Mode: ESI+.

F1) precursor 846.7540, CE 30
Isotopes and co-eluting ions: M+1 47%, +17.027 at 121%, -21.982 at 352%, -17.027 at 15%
- large, over 20%: 95.0855 [C7H11+], 547.4694 [C35H63O4+], 575.5007 [C37H67O4+]
- small, up to 20%: 67.0540 [C5H7+], 69.0699 [C5H9+], 81.0701 [C6H9+], 82.8906, 83.0853 [C6H11+], 92.0105, 97.1008 [C7H13+], 109.1008 [C8H13+], 112.0204, 121.1007 [C9H13+], 123.1170 [C9H15+], 243.2733, 320.3722, 461.1424, 710.7357 [C46H96NO3+], 739.7338
Annotation: Ion C53H100NO6+, likely [M+NH4]+ of C53H96O6; structure open. (p = 1.00). Eluted at 1684 s.

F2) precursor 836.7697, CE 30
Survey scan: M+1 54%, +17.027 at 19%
- large, over 20%: 69.0697 [C5H9+], 71.0853 [C5H11+], 81.0697 [C6H9+], 83.0854 [C6H11+], 85.1008 [C6H13+], 95.0854 [C7H11+], 97.1009 [C7H13+], 109.1008 [C8H13+], 123.1164 [C9H15+], 549.4860 [C35H65O4+], 551.4999 [C35H67O4+], 563.4989, 565.5162 [C36H69O4+], 577.5162 [C37H69O4+], 579.5339 [C37H71O4+]
- small, up to 20%: 67.0540 [C5H7+], 92.0096, 108.1476, 111.1167 [C8H15+], 121.1008 [C9H13+], 135.1165 [C10H15+], 137.1325 [C10H17+], 237.2190, 239.2373 [C16H31O+], 240.2689 [C16H34N+], 313.2706, 537.4890, 688.0923
Annotation: triacylglycerol; TG 49:1; C52H98O6; [M+NH4]+. Eluted at 1685 s.

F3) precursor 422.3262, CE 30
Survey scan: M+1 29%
- large, over 20%: 92.0101, 149.0231 [C8H5O3+]
- small, up to 20%: 57.0699 [C4H9+], 71.0854 [C5H11+], 102.1274, 120.8825, 167.0332 [C8H7O4+], 180.9830, 271.7828
Annotation: Ion C25H44NO4+, likely [M+NH4]+ of C25H40O4; structure open. (p = 0.91). Eluted at 1678 s.

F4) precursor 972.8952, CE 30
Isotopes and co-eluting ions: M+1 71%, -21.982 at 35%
- large, over 20%: 67.9434, 69.0696 [C5H9+], 81.0696 [C6H9+], 83.0851 [C6H11+], 88.1116, 92.0107, 92.0998, 95.0850 [C7H11+], 109.1011 [C8H13+], 135.1171 [C10H15+], 221.1049 [C12H15NO3+•], 234.9743, 329.2178, 355.3616, 441.9344, 561.4855 [C36H65O4+], 589.5179 [C38H69O4+], 618.6312, 673.6038, 701.6396
Annotation: Ion formula C62H118NO6+; adduct and structure open. (p = 1.00). Eluted at 1683 s.

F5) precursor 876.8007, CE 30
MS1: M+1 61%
- large, over 20%: 68.8917, 71.0854 [C5H11+], 74.0962, 77.8700, 81.0700 [C6H9+], 83.0855 [C6H11+], 87.9800, 95.0854 [C7H11+], 97.1017 [C7H13+], 109.1011 [C8H13+], 111.1157 [C8H15+], 140.1827, 141.0641, 143.9522, 265.2509 [C18H33O+], 577.5167 [C37H69O4+], 603.5343 [C39H71O4+], 727.5995
Annotation: Ion formula C55H106NO6+; adduct and structure open. (p = 0.99). Eluted at 1681 s.

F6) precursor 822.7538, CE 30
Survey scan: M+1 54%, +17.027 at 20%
- large, over 20%: 57.0700 [C4H9+], 67.0541 [C5H7+], 69.0697 [C5H9+], 71.0854 [C5H11+], 81.0696 [C6H9+], 83.0854 [C6H11+], 85.1008 [C6H13+], 95.0853 [C7H11+], 97.1008 [C7H13+], 109.1007 [C8H13+], 549.4863 [C35H65O4+], 551.5013 [C35H67O4+]
- small, up to 20%: 61.0540, 92.0114, 93.0698 [C7H9+], 107.0852, 111.1167 [C8H15+], 121.1011 [C9H13+], 123.1161 [C9H15+], 135.1165 [C10H15+], 137.1324 [C10H17+], 149.1322 [C11H17+], 151.1473 [C11H19+], 219.2094 [C16H27+], 237.2202 [C16H29O+], 239.2372 [C16H31O+], 285.1717, 313.2710, 523.4625, 535.4719 [C34H63O4+], 537.4814, 544.3055, 550.4883, 563.4982, 577.5097, 583.0759
Annotation: triacylglycerol; TG 48:1; C51H96O6; [M+NH4]+. Eluted at 1684 s.

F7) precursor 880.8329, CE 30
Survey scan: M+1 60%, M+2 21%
- large, over 20%: 71.0853 [C5H11+], 74.0962, 81.0696 [C6H9+], 83.0853 [C6H11+], 85.1009 [C6H13+], 95.0855 [C7H11+], 97.1008 [C7H13+], 109.1009 [C8H13+], 551.5026 [C35H67O4+], 579.5318 [C37H71O4+], 607.5612
- small, up to 20%: 67.0541 [C5H7+], 69.0697 [C5H9+], 73.0824, 88.1120, 92.0080, 111.1168 [C8H15+], 123.1163 [C9H15+], 137.1324 [C10H17+], 166.0029, 206.7725, 239.2361 [C16H31O+], 267.2691, 523.4686, 593.5455
Annotation: Ion formula C55H110NO6+; adduct and structure open. (p = 1.00). Eluted at 1683 s.

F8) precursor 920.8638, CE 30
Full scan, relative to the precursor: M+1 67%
- large, over 20%: 67.0543 [C5H7+], 69.0696 [C5H9+], 71.0855 [C5H11+], 81.0697 [C6H9+], 83.0853 [C6H11+], 85.1009 [C6H13+], 88.1119, 92.0098, 95.0855 [C7H11+], 97.1011 [C7H13+], 102.1274, 109.1009 [C8H13+], 111.1167 [C8H15+], 123.1164 [C9H15+], 537.4869 [C34H65O4+], 551.5012 [C35H67O4+], 563.4971, 565.5129, 591.5336 [C38H71O4+], 619.5640 [C40H75O4+], 621.5790 [C40H77O4+], 633.5762, 647.6014, 649.6089, 661.6072
- small, up to 20%: 71.9547, 74.0964, 103.0233, 121.1007 [C9H13+], 130.0359, 135.1163 [C10H15+], 137.1319 [C10H17+], 138.1005, 214.8863, 293.9703, 516.0356
Annotation: Ion formula C58H114NO6+; adduct and structure open. (p = 0.93). Eluted at 1686 s.

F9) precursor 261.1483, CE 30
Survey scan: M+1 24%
- large, over 20%: 149.0227 [C8H5O3+]
- small, up to 20%: 57.0700 [C4H9+], 71.0854 [C5H11+], 121.0283
Annotation: Ion formula C16H21O3+; adduct and structure open. (p = 1.00). Eluted at 1684 s.

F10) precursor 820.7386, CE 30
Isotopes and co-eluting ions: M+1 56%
- large, over 20%: 57.0699 [C4H9+], 67.0542 [C5H7+], 69.0696 [C5H9+], 71.0854 [C5H11+], 81.0696 [C6H9+], 83.0854 [C6H11+], 95.0855 [C7H11+], 97.1009 [C7H13+], 109.1008 [C8H13+], 121.1008 [C9H13+], 135.1163 [C10H15+], 137.1323 [C10H17+], 547.4689 [C35H63O4+], 549.4874 [C35H65O4+]
- small, up to 20%: 63.0289, 85.1011 [C6H13+], 93.0697 [C7H9+], 102.9824, 107.0854 [C8H11+], 111.1163 [C8H15+], 123.1167 [C9H15+], 140.0755, 149.1323 [C11H17+], 219.2103 [C16H27+], 793.6078
Annotation: [M+NH4]+ of TG 48:2, C51H94O6 (rule-based lipid annotation). Eluted at 1677 s.

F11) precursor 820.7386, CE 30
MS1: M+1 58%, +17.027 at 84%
- large, over 20%: 547.4719 [C35H63O4+], 549.4879 [C35H65O4+]
- small, up to 20%: 67.0542 [C5H7+], 69.0697 [C5H9+], 71.0853 [C5H11+], 80.0320, 81.0695 [C6H9+], 83.0853 [C6H11+], 85.1008 [C6H13+], 88.0316, 92.0068, 92.0127, 95.0854 [C7H11+], 97.1008 [C7H13+], 102.9599, 109.1008 [C8H13+], 109.9788, 121.0306, 121.1009 [C9H13+], 123.1163 [C9H15+], 135.1164 [C10H15+], 189.2410, 227.0044, 237.2202 [C16H29O+], 272.1102, 309.8200, 807.7627
Annotation: triacylglycerol; TG 48:2; C51H94O6; [M+NH4]+. Eluted at 1684 s.

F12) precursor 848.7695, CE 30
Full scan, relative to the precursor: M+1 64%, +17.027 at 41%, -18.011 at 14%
- large, over 20%: 67.0543 [C5H7+], 69.0701 [C5H9+], 81.0698 [C6H9+], 83.0852 [C6H11+], 92.0084, 95.0851 [C7H11+], 97.1007 [C7H13+], 109.1010 [C8H13+], 121.1009 [C9H13+], 135.1170 [C10H15+], 549.4859 [C35H65O4+], 575.5005 [C37H67O4+], 577.5150
- small, up to 20%: 71.0856 [C5H11+], 79.0544 [C6H7+], 85.1011 [C6H13+], 93.0696 [C7H9+], 111.1173 [C8H15+], 123.1173 [C9H15+], 137.1325 [C10H17+], 149.1323 [C11H17+], 213.8172, 219.2103 [C16H27+], 237.2205 [C16H29O+], 239.2360 [C16H31O+], 247.2429, 265.2528 [C18H33O+], 355.2998 [C25H39O+], 542.4200, 547.4692 [C35H63O4+], 563.4982, 711.4251
Annotation: Lipid: TG 50:2 (C53H98O6, [M+NH4]+). Eluted at 1684 s.

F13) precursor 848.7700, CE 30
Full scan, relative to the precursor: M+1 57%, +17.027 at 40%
- large, over 20%: 81.0700 [C6H9+], 83.0853 [C6H11+], 92.0097, 95.0854 [C7H11+], 549.4847 [C35H65O4+], 575.5034 [C37H67O4+], 577.5170 [C37H69O4+]
- small, up to 20%: 67.0543 [C5H7+], 69.0699 [C5H9+], 71.0856 [C5H11+], 85.1012 [C6H13+], 88.0422, 97.1012 [C7H13+], 109.1012 [C8H13+], 111.1162 [C8H15+], 121.1008 [C9H13+], 123.1163 [C9H15+], 135.1164 [C10H15+], 184.0182, 355.3210 [C22H43O3+], 506.8220, 563.5013 [C36H67O4+]
Annotation: Lipid: TG 50:2 (C53H98O6, [M+NH4]+). Eluted at 1677 s.

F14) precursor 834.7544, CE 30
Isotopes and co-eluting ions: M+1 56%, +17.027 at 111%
- large, over 20%: 69.0697 [C5H9+], 71.0854 [C5H11+], 81.0697 [C6H9+], 95.0851 [C7H11+], 535.4717 [C34H63O4+], 549.4844 [C35H65O4+], 563.5007 [C36H67O4+]
- small, up to 20%: 83.0853 [C6H11+], 92.0118, 103.0175, 123.1157 [C9H15+], 140.8668, 523.0208, 547.4767, 561.4839
Annotation: Level 3: TG 49:2 | C52H96O6 | [M+NH4]+. Eluted at 1687 s.

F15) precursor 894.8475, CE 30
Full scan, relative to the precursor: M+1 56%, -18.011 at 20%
- large, over 20%: 74.0963, 88.1116, 92.0104, 593.5512, 607.5636 [C39H75O4+]
- small, up to 20%: 71.0856 [C5H11+], 81.0699 [C6H9+], 83.0860 [C6H11+], 85.1012 [C6H13+], 95.0854 [C7H11+], 107.0826, 109.1006 [C8H13+], 165.7991, 194.1633, 381.2316, 433.5314, 439.8144, 483.4499, 546.7467, 551.5021 [C35H67O4+]
Annotation: Ion formula C56H112NO6+; adduct and structure open. Class: Glycerolipids. (p = 0.94). Eluted at 1681 s.

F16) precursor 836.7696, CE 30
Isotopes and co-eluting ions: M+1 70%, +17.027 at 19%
- large, over 20%: 67.0541 [C5H7+], 69.0696 [C5H9+], 71.0853 [C5H11+], 81.0696 [C6H9+], 83.0852 [C6H11+], 85.1009 [C6H13+], 95.0854 [C7H11+], 97.1008 [C7H13+], 109.1011 [C8H13+], 549.4859 [C35H65O4+], 563.5004 [C36H67O4+], 565.5195 [C36H69O4+]
- small, up to 20%: 92.0077, 92.0126, 107.0852 [C8H11+], 111.1164 [C8H15+], 114.0397, 114.9009, 121.1012 [C9H13+], 123.1168 [C9H15+], 135.1163 [C10H15+], 137.1319 [C10H17+], 149.1315 [C11H17+], 169.1108, 171.1291, 237.2218, 239.2343, 338.2157, 354.3436, 400.8247, 416.2752, 419.3521 [C27H47O3+], 537.4869 [C34H65O4+], 564.5079, 577.5157 [C37H69O4+], 592.5471
Annotation: Lipid: TG 49:1 (C52H98O6, [M+NH4]+). Eluted at 1678 s.

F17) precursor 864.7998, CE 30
- large, over 20%: 69.0697 [C5H9+], 71.0853 [C5H11+], 81.0697 [C6H9+], 83.0853 [C6H11+], 85.1009 [C6H13+], 92.0093, 95.0854 [C7H11+], 97.1011 [C7H13+], 109.1008 [C8H13+], 111.1168 [C8H15+], 123.1170 [C9H15+], 565.5194 [C36H69O4+], 577.5296, 591.5287
- small, up to 20%: 61.0490, 67.0540 [C5H7+], 139.9609, 165.1255, 193.1793, 275.9825, 358.9479
Annotation: Tentative composition C54H106NO6+. Eluted at 1686 s.

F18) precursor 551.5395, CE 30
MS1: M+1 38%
- large, over 20%: 57.0336 [C3H5O+], 57.0700 [C4H9+], 71.0854 [C5H11+], 85.1008 [C6H13+]
- small, up to 20%: 53.0022, 55.0546, 69.0699 [C5H9+], 81.0700, 83.0851 [C6H11+], 92.0096, 93.0365, 95.0854 [C7H11+], 97.1013 [C7H13+], 99.1162, 109.1008, 111.1172, 113.1329, 120.8580, 206.8146, 253.0549, 291.1140, 369.0097, 454.5331
Annotation: Level 4: C36H71O3+. Eluted at 1681 s.

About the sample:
Organism or sample type: Mus musculus
Mass spectrometer: Thermo Q Exactive Orbitrap
Material: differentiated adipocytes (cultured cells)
Time: 96 h
Strain: 3T3-L1
Genotype: wild type
Treatment: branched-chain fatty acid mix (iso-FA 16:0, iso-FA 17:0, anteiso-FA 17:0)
Dose: 100 uM
Title: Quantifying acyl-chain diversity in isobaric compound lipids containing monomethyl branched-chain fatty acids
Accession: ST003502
